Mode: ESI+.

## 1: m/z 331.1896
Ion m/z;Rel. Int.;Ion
55.0548;0.10;C4H7+
67.0550;0.13;C5H7+
83.0130;1.00;C4H3O2+
91.0547;0.11;C7H7+
93.0706;0.11;C7H9+
95.0862;0.20;C7H11+
105.0705;0.13;C8H9+
107.0859;0.10;C8H11+
121.1014;0.11;C9H13+
131.0859;0.11;C10H11+
Call: Ion C20H27O4+, likely [M+H]+ of C20H26O4; structure open. Retention time: 8.7 min.

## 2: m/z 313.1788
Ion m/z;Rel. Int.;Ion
55.0545;0.13;C4H7+
67.0548;0.20;C5H7+
81.0704;0.15;C6H9+
83.0135;1.00;C4H3O2+
91.0546;0.23;C7H7+
93.0703;0.11;C7H9+
95.0862;0.28;C7H11+
105.0704;0.17;C8H9+
119.0859;0.13;C9H11+ (C11H14O3 lost)
131.0858;0.14;C10H11+ (C10H14O3 lost)
Call: Composition C20H25O3+; not identified further. Retention time: 8.8 min.

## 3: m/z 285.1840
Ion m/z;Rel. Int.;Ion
55.0533;0.40;C4H7+
79.0536;0.33;C6H7+
83.0134;1.00;C4H3O2+
85.0285;0.73;C4H5O2+
105.0697;0.48;C8H9+ (C11H16O2 lost)
119.0850;0.36;C9H11+ (C10H14O2 lost)
129.0700;0.59;C10H9+ (C9H16O2 lost)
130.0774;0.35;C10H10+•
159.1168;0.35;C12H15+ (C7H10O2 lost)
243.1384;0.32;C16H19O2+ (C3H6 lost)
Call: Composition C19H25O2+; not identified further. Retention time: 8.8 min.

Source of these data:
Organism: Sandwithia guyanensis
Instrument: 6520 Quadrupole Time-of-Flight LC/MS
Preparation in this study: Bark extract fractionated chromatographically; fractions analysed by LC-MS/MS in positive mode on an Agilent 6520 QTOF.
Fraction: F9
Material: bark
Dataset: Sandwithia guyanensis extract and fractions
